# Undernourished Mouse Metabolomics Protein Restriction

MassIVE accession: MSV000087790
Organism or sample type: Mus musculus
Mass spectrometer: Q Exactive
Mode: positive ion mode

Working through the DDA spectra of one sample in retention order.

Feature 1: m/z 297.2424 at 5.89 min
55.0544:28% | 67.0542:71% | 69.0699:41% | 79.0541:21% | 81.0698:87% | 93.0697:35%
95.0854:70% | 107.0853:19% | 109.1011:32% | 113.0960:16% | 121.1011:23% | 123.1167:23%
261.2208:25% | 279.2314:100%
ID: The ion is C18H33O3+.
Peak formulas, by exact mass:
  279.2314 = C18H31O2+ loss of H2O
  261.2208 = C18H29O+ loss of 2 H2O
  123.1167 = C9H15+
  121.1011 = C9H13+
  113.0960 = C7H13O+
  109.1011 = C8H13+
  107.0853 = C8H11+
  95.0854 = C7H11+
  93.0697 = C7H9+
  81.0698 = C6H9+
  79.0541 = C6H7+
  69.0699 = C5H9+
  67.0542 = C5H7+
  55.0544 = C4H7+

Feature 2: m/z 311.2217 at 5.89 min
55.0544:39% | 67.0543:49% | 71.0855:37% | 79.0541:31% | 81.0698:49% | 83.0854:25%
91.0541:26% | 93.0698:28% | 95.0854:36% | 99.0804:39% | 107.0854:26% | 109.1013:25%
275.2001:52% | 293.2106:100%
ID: The ion is C18H31O4+.
Peak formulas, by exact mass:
  293.2106 = C18H29O3+ loss of H2O
  275.2001 = C18H27O2+ loss of 2 H2O
  109.1013 = C8H13+
  107.0854 = C8H11+
  99.0804 = C6H11O+
  95.0854 = C7H11+
  93.0698 = C7H9+
  91.0541 = C7H7+
  83.0854 = C6H11+
  81.0698 = C6H9+
  79.0541 = C6H7+
  71.0855 = C5H11+
  67.0543 = C5H7+
  55.0544 = C4H7+

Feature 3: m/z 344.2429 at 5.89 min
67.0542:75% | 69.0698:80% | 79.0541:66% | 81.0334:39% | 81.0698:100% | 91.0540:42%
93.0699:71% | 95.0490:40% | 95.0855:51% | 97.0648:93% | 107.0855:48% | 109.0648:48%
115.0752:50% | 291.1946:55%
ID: Likely formula C18H30O5 ([M+NH4]+, ion C18H34NO5+).
Peak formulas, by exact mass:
  291.1946 = C18H27O3+ loss of 2 H2O + NH3
  115.0752 = C6H11O2+
  109.0648 = C7H9O+
  107.0855 = C8H11+
  97.0648 = C6H9O+
  95.0855 = C7H11+
  95.0490 = C6H7O+
  93.0699 = C7H9+
  91.0540 = C7H7+
  81.0698 = C6H9+
  81.0334 = C5H5O+
  79.0541 = C6H7+
  69.0698 = C5H9+
  67.0542 = C5H7+

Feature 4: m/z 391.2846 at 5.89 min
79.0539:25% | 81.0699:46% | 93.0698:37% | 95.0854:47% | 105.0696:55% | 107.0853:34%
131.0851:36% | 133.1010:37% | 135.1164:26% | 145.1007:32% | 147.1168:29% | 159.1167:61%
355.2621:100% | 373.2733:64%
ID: Likely formula C24H38O4 ([M+H]+, ion C24H39O4+). Class: Steroids and steroid derivatives.
Peak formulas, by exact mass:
  373.2733 = C24H37O3+ loss of H2O
  355.2621 = C24H35O2+ loss of 2 H2O
  159.1167 = C12H15+
  147.1168 = C11H15+
  145.1007 = C11H13+
  135.1164 = C10H15+
  133.1010 = C10H13+
  131.0851 = C10H11+
  107.0853 = C8H11+
  105.0696 = C8H9+
  95.0854 = C7H11+
  93.0698 = C7H9+
  81.0699 = C6H9+
  79.0539 = C6H7+
Ranked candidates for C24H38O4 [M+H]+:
  CC(CCC(=O)O)C1CCC2C3CC(=O)C4CC(O)CCC4(C)C3CCC12C 0.09
  3beta,7beta-Dihydroxychol-5-en-24-oic Acid, CC(CCC(=O)O)C1CCC2C3C(O)C=C4CC(O)CCC4(C)C3CCC12C 0.05
  none of these 0.86

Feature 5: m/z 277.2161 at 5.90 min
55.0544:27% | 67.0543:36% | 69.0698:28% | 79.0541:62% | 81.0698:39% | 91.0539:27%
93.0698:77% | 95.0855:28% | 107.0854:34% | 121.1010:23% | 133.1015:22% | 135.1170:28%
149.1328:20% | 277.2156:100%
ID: The ion is C18H29O2+.
Peak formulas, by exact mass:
  277.2156 = C18H29O2+ (precursor)
  149.1328 = C11H17+
  135.1170 = C10H15+
  133.1015 = C10H13+
  121.1010 = C9H13+
  107.0854 = C8H11+
  95.0855 = C7H11+
  93.0698 = C7H9+
  91.0539 = C7H7+
  81.0698 = C6H9+
  79.0541 = C6H7+
  69.0698 = C5H9+
  67.0543 = C5H7+
  55.0544 = C4H7+

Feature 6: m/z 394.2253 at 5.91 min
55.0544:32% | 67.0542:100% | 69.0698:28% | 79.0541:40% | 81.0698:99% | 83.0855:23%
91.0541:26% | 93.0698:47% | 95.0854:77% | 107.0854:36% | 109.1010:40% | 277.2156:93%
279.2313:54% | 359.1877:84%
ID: Likely formula C18H32O6S ([M+NH4]+, ion C18H36NO6S+). Class: Fatty Acyls.
Peak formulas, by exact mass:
  359.1877 = C18H31O5S+ loss of H2O + NH3
  109.1010 = C8H13+
  107.0854 = C8H11+
  95.0854 = C7H11+
  93.0698 = C7H9+
  91.0541 = C7H7+
  83.0855 = C6H11+
  81.0698 = C6H9+
  79.0541 = C6H7+
  69.0698 = C5H9+
  67.0542 = C5H7+
  55.0544 = C4H7+

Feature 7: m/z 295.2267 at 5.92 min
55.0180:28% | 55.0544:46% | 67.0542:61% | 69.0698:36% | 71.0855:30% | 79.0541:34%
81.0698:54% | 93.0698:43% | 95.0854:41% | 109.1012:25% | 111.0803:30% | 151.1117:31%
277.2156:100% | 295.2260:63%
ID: The ion is C18H31O3+.
Peak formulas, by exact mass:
  295.2260 = C18H31O3+ (precursor)
  277.2156 = C18H29O2+ loss of H2O
  151.1117 = C10H15O+
  111.0803 = C7H11O+
  109.1012 = C8H13+
  95.0854 = C7H11+
  93.0698 = C7H9+
  81.0698 = C6H9+
  79.0541 = C6H7+
  71.0855 = C5H11+
  69.0698 = C5H9+
  67.0542 = C5H7+
  55.0544 = C4H7+
  55.0180 = C3H3O+

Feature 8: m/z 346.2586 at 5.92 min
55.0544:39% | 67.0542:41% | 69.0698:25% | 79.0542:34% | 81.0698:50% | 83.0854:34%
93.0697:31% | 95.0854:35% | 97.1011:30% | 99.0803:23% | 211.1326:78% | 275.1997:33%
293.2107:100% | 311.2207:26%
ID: Likely formula C18H32O5 ([M+NH4]+, ion C18H36NO5+).
Peak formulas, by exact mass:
  311.2207 = C18H31O4+ loss of H2O + NH3
  293.2107 = C18H29O3+ loss of 2 H2O + NH3
  275.1997 = C18H27O2+ loss of H9NO3
  99.0803 = C6H11O+
  97.1011 = C7H13+
  95.0854 = C7H11+
  93.0697 = C7H9+
  83.0854 = C6H11+
  81.0698 = C6H9+
  79.0542 = C6H7+
  69.0698 = C5H9+
  67.0542 = C5H7+
  55.0544 = C4H7+

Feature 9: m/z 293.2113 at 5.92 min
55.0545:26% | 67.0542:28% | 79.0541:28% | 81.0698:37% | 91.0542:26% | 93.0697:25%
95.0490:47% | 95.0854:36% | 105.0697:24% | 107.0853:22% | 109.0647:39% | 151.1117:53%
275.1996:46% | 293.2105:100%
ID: The ion is C18H29O3+. Class: Fatty Acyls.
Peak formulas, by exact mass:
  293.2105 = C18H29O3+ (precursor)
  275.1996 = C18H27O2+ loss of H2O
  151.1117 = C10H15O+
  109.0647 = C7H9O+
  107.0853 = C8H11+
  105.0697 = C8H9+
  95.0854 = C7H11+
  95.0490 = C6H7O+
  93.0697 = C7H9+
  91.0542 = C7H7+
  81.0698 = C6H9+
  79.0541 = C6H7+
  67.0542 = C5H7+
  55.0545 = C4H7+

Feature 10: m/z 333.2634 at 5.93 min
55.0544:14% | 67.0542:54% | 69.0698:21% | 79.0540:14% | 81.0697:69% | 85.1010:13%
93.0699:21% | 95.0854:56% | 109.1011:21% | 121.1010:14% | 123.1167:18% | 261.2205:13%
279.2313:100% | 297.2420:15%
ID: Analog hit: 13,14-dihydro Prostaglandin F1-alpha | CCCCCC(O)CCC1C(O)CC(O)C1CCCCCCC(=O)O | [M+H]+ | delta -26.0157 | -C2H2. 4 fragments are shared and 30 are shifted. That gives C18H36O5 ([M+H]+). Likely change: C2H2 fewer. Treat the relationship as a lead only.
Peak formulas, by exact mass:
  297.2420 = C18H33O3+ loss of 2 H2O
  279.2313 = C18H31O2+ loss of 3 H2O
  261.2205 = C18H29O+ loss of H8O4
  123.1167 = C9H15+
  121.1010 = C9H13+
  109.1011 = C8H13+
  95.0854 = C7H11+
  93.0699 = C7H9+
  81.0697 = C6H9+
  79.0540 = C6H7+
  69.0698 = C5H9+
  67.0542 = C5H7+
  55.0544 = C4H7+

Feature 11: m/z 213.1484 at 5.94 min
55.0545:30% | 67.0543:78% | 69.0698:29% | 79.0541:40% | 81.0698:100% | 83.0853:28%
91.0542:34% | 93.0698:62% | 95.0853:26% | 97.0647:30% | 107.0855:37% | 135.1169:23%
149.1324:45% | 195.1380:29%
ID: The ion is C12H21O3+.
Peak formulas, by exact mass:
  195.1380 = C12H19O2+ loss of H2O
  149.1324 = C11H17+ loss of CH2O2 + H2O
  135.1169 = C10H15+ loss of C2H6O3
  107.0855 = C8H11+
  97.0647 = C6H9O+
  95.0853 = C7H11+
  93.0698 = C7H9+
  91.0542 = C7H7+
  83.0853 = C6H11+
  81.0698 = C6H9+
  79.0541 = C6H7+
  69.0698 = C5H9+
  67.0543 = C5H7+
  55.0545 = C4H7+

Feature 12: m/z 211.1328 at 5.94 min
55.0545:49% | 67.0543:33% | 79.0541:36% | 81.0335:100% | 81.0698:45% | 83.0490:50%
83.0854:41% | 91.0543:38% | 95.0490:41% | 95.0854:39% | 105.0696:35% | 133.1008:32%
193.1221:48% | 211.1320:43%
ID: The ion is C12H19O3+.
Peak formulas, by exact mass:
  211.1320 = C12H19O3+ (precursor)
  193.1221 = C12H17O2+ loss of H2O
  133.1008 = C10H13+ loss of C2H6O3
  105.0696 = C8H9+
  95.0854 = C7H11+
  95.0490 = C6H7O+
  91.0543 = C7H7+
  83.0854 = C6H11+
  83.0490 = C5H7O+
  81.0698 = C6H9+
  81.0335 = C5H5O+
  79.0541 = C6H7+
  67.0543 = C5H7+
  55.0545 = C4H7+

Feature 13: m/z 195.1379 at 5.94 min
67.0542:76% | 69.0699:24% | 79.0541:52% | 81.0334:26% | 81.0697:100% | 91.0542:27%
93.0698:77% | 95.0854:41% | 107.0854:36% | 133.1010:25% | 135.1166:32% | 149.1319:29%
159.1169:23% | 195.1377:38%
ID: The ion is C12H19O2+.
Peak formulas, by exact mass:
  195.1377 = C12H19O2+ (precursor)
  159.1169 = C12H15+ loss of 2 H2O
  149.1319 = C11H17+ loss of CH2O2
  135.1166 = C10H15+ loss of C2H4O2
  133.1010 = C10H13+ loss of C2H6O2
  107.0854 = C8H11+ loss of C4H8O2
  95.0854 = C7H11+
  93.0698 = C7H9+
  91.0542 = C7H7+
  81.0697 = C6H9+
  81.0334 = C5H5O+
  79.0541 = C6H7+
  69.0699 = C5H9+
  67.0542 = C5H7+

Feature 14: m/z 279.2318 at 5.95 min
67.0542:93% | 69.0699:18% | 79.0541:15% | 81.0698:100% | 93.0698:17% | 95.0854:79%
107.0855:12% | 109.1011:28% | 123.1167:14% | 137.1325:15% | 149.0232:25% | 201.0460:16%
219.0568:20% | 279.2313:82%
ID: The ion is C18H31O2+. Class: Fatty Acyls.
Peak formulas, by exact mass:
  279.2313 = C18H31O2+ (precursor)
  137.1325 = C10H17+
  123.1167 = C9H15+
  109.1011 = C8H13+
  107.0855 = C8H11+
  95.0854 = C7H11+
  93.0698 = C7H9+
  81.0698 = C6H9+
  79.0541 = C6H7+
  69.0699 = C5H9+
  67.0542 = C5H7+

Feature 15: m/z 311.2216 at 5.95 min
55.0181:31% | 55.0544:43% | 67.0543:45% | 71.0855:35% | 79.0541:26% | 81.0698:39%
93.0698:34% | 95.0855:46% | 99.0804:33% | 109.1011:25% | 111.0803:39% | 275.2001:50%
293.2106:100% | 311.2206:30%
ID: The ion is C18H31O4+.
Peak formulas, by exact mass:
  311.2206 = C18H31O4+ (precursor)
  293.2106 = C18H29O3+ loss of H2O
  275.2001 = C18H27O2+ loss of 2 H2O
  111.0803 = C7H11O+
  109.1011 = C8H13+
  99.0804 = C6H11O+
  95.0855 = C7H11+
  93.0698 = C7H9+
  81.0698 = C6H9+
  79.0541 = C6H7+
  71.0855 = C5H11+
  67.0543 = C5H7+
  55.0544 = C4H7+
  55.0181 = C3H3O+

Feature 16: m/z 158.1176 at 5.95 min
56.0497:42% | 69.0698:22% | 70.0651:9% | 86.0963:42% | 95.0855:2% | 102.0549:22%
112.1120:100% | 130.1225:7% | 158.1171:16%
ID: Likely formula C8H15NO2 ([M+H]+, ion C8H16NO2+).
Peak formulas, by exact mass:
  158.1171 = C8H16NO2+ (precursor)
  130.1225 = C7H16NO+ loss of CO
  112.1120 = C7H14N+ loss of CH2O2
  102.0549 = C4H8NO2+ loss of C4H8
  86.0963 = C5H12N+ loss of C3H4O2
  70.0651 = C4H8N+ loss of C4H8O2
  69.0698 = C5H9+ loss of C3H7NO2
  56.0497 = C3H6N+
Ranked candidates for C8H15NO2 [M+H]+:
  2-(ethenylamino)-4-methylpentanoic acid, C=CNC(CC(C)C)C(=O)O 0.13
  2-methyl-4-(2-methylpropyl)-1,3-oxazolidin-5-one, CC(C)CC1NC(C)OC1=O 0.04
  none of these 0.83

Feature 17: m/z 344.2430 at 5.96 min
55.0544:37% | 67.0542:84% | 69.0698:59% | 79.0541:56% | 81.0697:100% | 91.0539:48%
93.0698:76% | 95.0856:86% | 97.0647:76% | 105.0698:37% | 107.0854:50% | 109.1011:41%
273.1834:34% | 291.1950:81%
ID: Likely formula C18H30O5 ([M+NH4]+, ion C18H34NO5+).
Peak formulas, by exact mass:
  291.1950 = C18H27O3+ loss of 2 H2O + NH3
  109.1011 = C8H13+
  107.0854 = C8H11+
  105.0698 = C8H9+
  97.0647 = C6H9O+
  95.0856 = C7H11+
  93.0698 = C7H9+
  91.0539 = C7H7+
  81.0697 = C6H9+
  79.0541 = C6H7+
  69.0698 = C5H9+
  67.0542 = C5H7+
  55.0544 = C4H7+

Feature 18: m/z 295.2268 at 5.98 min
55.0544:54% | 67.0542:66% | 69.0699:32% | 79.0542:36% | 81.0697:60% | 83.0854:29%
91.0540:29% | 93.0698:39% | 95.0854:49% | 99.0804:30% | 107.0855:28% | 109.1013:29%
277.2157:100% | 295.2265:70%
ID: The ion is C18H31O3+.
Peak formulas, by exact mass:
  295.2265 = C18H31O3+ (precursor)
  277.2157 = C18H29O2+ loss of H2O
  109.1013 = C8H13+
  107.0855 = C8H11+
  99.0804 = C6H11O+
  95.0854 = C7H11+
  93.0698 = C7H9+
  91.0540 = C7H7+
  83.0854 = C6H11+
  81.0697 = C6H9+
  79.0542 = C6H7+
  69.0699 = C5H9+
  67.0542 = C5H7+
  55.0544 = C4H7+

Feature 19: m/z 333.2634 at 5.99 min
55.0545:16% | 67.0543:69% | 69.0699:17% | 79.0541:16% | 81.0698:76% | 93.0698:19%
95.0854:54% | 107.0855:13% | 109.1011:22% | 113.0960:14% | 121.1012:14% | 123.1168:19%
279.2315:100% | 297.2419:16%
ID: Level 3: related to the [M+H]+ ion of 13,14-dihydro Prostaglandin F1-alpha, CCCCCC(O)CCC1C(O)CC(O)C1CCCCCCC(=O)O, with -C2H2 (-26.0157 Da). (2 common, 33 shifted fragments) So [M+H]+ of C18H36O5. Most simply C2H2 fewer, position undetermined. Treat the relationship as a lead only.
Peak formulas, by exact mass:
  297.2419 = C18H33O3+ loss of 2 H2O
  279.2315 = C18H31O2+ loss of 3 H2O
  123.1168 = C9H15+
  121.1012 = C9H13+
  109.1011 = C8H13+
  107.0855 = C8H11+
  95.0854 = C7H11+
  93.0698 = C7H9+
  81.0698 = C6H9+
  79.0541 = C6H7+
  69.0699 = C5H9+
  67.0543 = C5H7+
  55.0545 = C4H7+

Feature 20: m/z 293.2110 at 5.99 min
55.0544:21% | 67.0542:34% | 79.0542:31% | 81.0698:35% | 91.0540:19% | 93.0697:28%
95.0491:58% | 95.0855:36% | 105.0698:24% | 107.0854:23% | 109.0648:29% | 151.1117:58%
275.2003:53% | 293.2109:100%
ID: The ion is C18H29O3+.
Peak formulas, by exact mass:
  293.2109 = C18H29O3+ (precursor)
  275.2003 = C18H27O2+ loss of H2O
  151.1117 = C10H15O+
  109.0648 = C7H9O+
  107.0854 = C8H11+
  105.0698 = C8H9+
  95.0855 = C7H11+
  95.0491 = C6H7O+
  93.0697 = C7H9+
  91.0540 = C7H7+
  81.0698 = C6H9+
  79.0542 = C6H7+
  67.0542 = C5H7+
  55.0544 = C4H7+

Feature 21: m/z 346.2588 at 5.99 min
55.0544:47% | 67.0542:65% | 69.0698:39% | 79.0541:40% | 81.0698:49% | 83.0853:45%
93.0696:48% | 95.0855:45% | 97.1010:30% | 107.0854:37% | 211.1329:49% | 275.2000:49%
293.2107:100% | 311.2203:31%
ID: Likely formula C18H32O5 ([M+NH4]+, ion C18H36NO5+).
Peak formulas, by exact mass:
  311.2203 = C18H31O4+ loss of H2O + NH3
  293.2107 = C18H29O3+ loss of 2 H2O + NH3
  275.2000 = C18H27O2+ loss of H9NO3
  107.0854 = C8H11+
  97.1010 = C7H13+
  95.0855 = C7H11+
  93.0696 = C7H9+
  83.0853 = C6H11+
  81.0698 = C6H9+
  79.0541 = C6H7+
  69.0698 = C5H9+
  67.0542 = C5H7+
  55.0544 = C4H7+

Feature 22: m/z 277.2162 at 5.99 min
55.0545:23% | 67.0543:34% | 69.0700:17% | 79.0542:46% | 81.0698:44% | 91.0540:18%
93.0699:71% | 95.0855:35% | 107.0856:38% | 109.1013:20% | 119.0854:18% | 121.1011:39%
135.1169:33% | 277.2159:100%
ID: The ion is C18H29O2+.
Peak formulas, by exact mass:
  277.2159 = C18H29O2+ (precursor)
  135.1169 = C10H15+
  121.1011 = C9H13+
  119.0854 = C9H11+
  109.1013 = C8H13+
  107.0856 = C8H11+
  95.0855 = C7H11+
  93.0699 = C7H9+
  91.0540 = C7H7+
  81.0698 = C6H9+
  79.0542 = C6H7+
  69.0700 = C5H9+
  67.0543 = C5H7+
  55.0545 = C4H7+

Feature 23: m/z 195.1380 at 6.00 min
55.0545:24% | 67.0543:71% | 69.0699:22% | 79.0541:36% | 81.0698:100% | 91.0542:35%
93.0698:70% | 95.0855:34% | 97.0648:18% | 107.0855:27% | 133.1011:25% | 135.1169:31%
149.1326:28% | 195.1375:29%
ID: The ion is C12H19O2+.
Peak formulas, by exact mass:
  195.1375 = C12H19O2+ (precursor)
  149.1326 = C11H17+ loss of CH2O2
  135.1169 = C10H15+ loss of C2H4O2
  133.1011 = C10H13+ loss of C2H6O2
  107.0855 = C8H11+ loss of C4H8O2
  97.0648 = C6H9O+ loss of C6H10O
  95.0855 = C7H11+
  93.0698 = C7H9+
  91.0542 = C7H7+
  81.0698 = C6H9+
  79.0541 = C6H7+
  69.0699 = C5H9+
  67.0543 = C5H7+
  55.0545 = C4H7+

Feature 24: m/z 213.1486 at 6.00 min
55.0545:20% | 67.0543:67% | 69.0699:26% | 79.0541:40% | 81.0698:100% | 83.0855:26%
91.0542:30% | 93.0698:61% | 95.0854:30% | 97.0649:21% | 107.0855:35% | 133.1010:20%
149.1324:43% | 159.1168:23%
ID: The ion is C12H21O3+.
Peak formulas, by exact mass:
  159.1168 = C12H15+ loss of 3 H2O
  149.1324 = C11H17+ loss of CH2O2 + H2O
  133.1010 = C10H13+ loss of C2H8O3
  107.0855 = C8H11+
  97.0649 = C6H9O+
  95.0854 = C7H11+
  93.0698 = C7H9+
  91.0542 = C7H7+
  83.0855 = C6H11+
  81.0698 = C6H9+
  79.0541 = C6H7+
  69.0699 = C5H9+
  67.0543 = C5H7+
  55.0545 = C4H7+
Ranked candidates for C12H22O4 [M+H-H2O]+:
  Dodecanedioic acid, O=C(O)CCCCCCCCCCC(=O)O 0.13
  none of these 0.87

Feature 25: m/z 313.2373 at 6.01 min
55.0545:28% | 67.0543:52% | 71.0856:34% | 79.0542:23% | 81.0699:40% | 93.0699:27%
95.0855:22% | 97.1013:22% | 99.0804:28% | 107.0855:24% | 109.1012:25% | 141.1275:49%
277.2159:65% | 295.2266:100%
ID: Level 3: related to FA 18:3;O, with +H2O (+18.0106 Da). (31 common, 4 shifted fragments) That gives C18H33O4+. Reads as water added: a hydrated form, or a less dehydrated ion of the same compound. The scaffold is a hypothesis.
Peak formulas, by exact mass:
  295.2266 = C18H31O3+ loss of H2O
  277.2159 = C18H29O2+ loss of 2 H2O
  141.1275 = C9H17O+
  109.1012 = C8H13+
  107.0855 = C8H11+
  99.0804 = C6H11O+
  97.1013 = C7H13+
  95.0855 = C7H11+
  93.0699 = C7H9+
  81.0699 = C6H9+
  79.0542 = C6H7+
  71.0856 = C5H11+
  67.0543 = C5H7+
  55.0545 = C4H7+

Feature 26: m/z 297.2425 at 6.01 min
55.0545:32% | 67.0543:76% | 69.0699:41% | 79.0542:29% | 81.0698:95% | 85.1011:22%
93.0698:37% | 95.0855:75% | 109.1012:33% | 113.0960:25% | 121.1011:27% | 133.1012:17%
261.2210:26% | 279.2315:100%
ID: The ion is C18H33O3+.
Peak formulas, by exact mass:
  279.2315 = C18H31O2+ loss of H2O
  261.2210 = C18H29O+ loss of 2 H2O
  133.1012 = C10H13+
  121.1011 = C9H13+
  113.0960 = C7H13O+
  109.1012 = C8H13+
  95.0855 = C7H11+
  93.0698 = C7H9+
  85.1011 = C6H13+
  81.0698 = C6H9+
  79.0542 = C6H7+
  69.0699 = C5H9+
  67.0543 = C5H7+
  55.0545 = C4H7+

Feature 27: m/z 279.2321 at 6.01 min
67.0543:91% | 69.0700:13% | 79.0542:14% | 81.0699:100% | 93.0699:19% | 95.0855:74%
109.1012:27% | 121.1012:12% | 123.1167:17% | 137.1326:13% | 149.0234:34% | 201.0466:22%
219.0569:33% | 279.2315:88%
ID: The ion is C18H31O2+. Class: Fatty Acyls.
Peak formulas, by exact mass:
  279.2315 = C18H31O2+ (precursor)
  137.1326 = C10H17+
  123.1167 = C9H15+
  121.1012 = C9H13+
  109.1012 = C8H13+
  95.0855 = C7H11+
  93.0699 = C7H9+
  81.0699 = C6H9+
  79.0542 = C6H7+
  69.0700 = C5H9+
  67.0543 = C5H7+

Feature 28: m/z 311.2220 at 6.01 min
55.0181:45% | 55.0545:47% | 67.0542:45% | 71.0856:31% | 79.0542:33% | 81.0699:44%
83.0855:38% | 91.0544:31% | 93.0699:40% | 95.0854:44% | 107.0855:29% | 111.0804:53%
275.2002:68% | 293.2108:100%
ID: The ion is C18H31O4+.
Peak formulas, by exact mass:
  293.2108 = C18H29O3+ loss of H2O
  275.2002 = C18H27O2+ loss of 2 H2O
  111.0804 = C7H11O+
  107.0855 = C8H11+
  95.0854 = C7H11+
  93.0699 = C7H9+
  91.0544 = C7H7+
  83.0855 = C6H11+
  81.0699 = C6H9+
  79.0542 = C6H7+
  71.0856 = C5H11+
  67.0542 = C5H7+
  55.0545 = C4H7+
  55.0181 = C3H3O+

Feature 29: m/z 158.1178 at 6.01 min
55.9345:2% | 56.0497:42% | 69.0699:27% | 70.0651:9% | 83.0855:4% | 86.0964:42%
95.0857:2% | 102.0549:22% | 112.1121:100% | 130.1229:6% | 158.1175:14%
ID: Likely formula C8H15NO2 ([M+H]+, ion C8H16NO2+).
Peak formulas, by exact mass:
  158.1175 = C8H16NO2+ (precursor)
  130.1229 = C7H16NO+ loss of CO
  112.1121 = C7H14N+ loss of CH2O2
  102.0549 = C4H8NO2+ loss of C4H8
  86.0964 = C5H12N+ loss of C3H4O2
  70.0651 = C4H8N+ loss of C4H8O2
  69.0699 = C5H9+ loss of C3H7NO2
  56.0497 = C3H6N+
Ranked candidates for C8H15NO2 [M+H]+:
  2-(ethenylamino)-4-methylpentanoic acid, C=CNC(CC(C)C)C(=O)O 0.13
  2-methyl-4-(2-methylpropyl)-1,3-oxazolidin-5-one, CC(C)CC1NC(C)OC1=O 0.04
  none of these 0.83

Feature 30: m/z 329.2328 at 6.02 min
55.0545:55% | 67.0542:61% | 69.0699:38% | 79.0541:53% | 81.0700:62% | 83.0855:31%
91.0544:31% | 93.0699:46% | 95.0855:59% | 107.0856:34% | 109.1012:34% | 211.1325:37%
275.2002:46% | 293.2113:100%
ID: The ion is C18H33O5+.
Peak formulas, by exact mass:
  293.2113 = C18H29O3+ loss of 2 H2O
  275.2002 = C18H27O2+ loss of 3 H2O
  211.1325 = C12H19O3+
  109.1012 = C8H13+
  107.0856 = C8H11+
  95.0855 = C7H11+
  93.0699 = C7H9+
  91.0544 = C7H7+
  83.0855 = C6H11+
  81.0700 = C6H9+
  79.0541 = C6H7+
  69.0699 = C5H9+
  67.0542 = C5H7+
  55.0545 = C4H7+

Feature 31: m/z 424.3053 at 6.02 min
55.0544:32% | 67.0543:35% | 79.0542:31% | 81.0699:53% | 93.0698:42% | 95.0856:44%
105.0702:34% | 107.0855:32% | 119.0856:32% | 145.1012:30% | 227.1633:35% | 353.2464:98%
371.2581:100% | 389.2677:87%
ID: Likely formula C24H38O5 ([M+NH4]+, ion C24H42NO5+).
Peak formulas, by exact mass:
  389.2677 = C24H37O4+ loss of H2O + NH3
  371.2581 = C24H35O3+ loss of 2 H2O + NH3
  353.2464 = C24H33O2+ loss of H9NO3
  227.1633 = C13H23O3+
  145.1012 = C11H13+
  119.0856 = C9H11+
  107.0855 = C8H11+
  105.0702 = C8H9+
  95.0856 = C7H11+
  93.0698 = C7H9+
  81.0699 = C6H9+
  79.0542 = C6H7+
  67.0543 = C5H7+
  55.0544 = C4H7+
Ranked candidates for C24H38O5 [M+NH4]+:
  CC(CCC(=O)O)C1CCC2C3C(O)C(=O)C4CC(O)CCC4(C)C3CCC12C 0.06
  3-Dehydrocholic acid, CC(CCC(=O)O)C1CCC2C3C(O)CC4CC(=O)CCC4(C)C3CC(O)C12C 0.04
  2beta,3beta-Dihydroxy-6-oxo-5alpha-cholan-24-oic Acid, CC(CCC(=O)O)C1CCC2C3CC(=O)C4CC(O)C(O)CC4(C)C3CCC12C 0.04
  none of these 0.86

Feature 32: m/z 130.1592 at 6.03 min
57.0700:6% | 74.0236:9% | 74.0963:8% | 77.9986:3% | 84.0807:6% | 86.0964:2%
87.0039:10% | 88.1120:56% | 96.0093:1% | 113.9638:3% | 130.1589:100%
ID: The ion is C8H20N+. Class: Organonitrogen compounds.
Peak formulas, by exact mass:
  130.1589 = C8H20N+ (precursor)
  88.1120 = C5H14N+ loss of C3H6
  74.0963 = C4H12N+ loss of C4H8
  57.0700 = C4H9+ loss of C4H11N

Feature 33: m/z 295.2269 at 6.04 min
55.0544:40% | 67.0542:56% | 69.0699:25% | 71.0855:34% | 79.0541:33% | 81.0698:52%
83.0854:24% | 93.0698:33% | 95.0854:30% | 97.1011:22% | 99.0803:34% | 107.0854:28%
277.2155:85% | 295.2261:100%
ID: The ion is C18H31O3+.
Peak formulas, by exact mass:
  295.2261 = C18H31O3+ (precursor)
  277.2155 = C18H29O2+ loss of H2O
  107.0854 = C8H11+
  99.0803 = C6H11O+
  97.1011 = C7H13+
  95.0854 = C7H11+
  93.0698 = C7H9+
  83.0854 = C6H11+
  81.0698 = C6H9+
  79.0541 = C6H7+
  71.0855 = C5H11+
  69.0699 = C5H9+
  67.0542 = C5H7+
  55.0544 = C4H7+
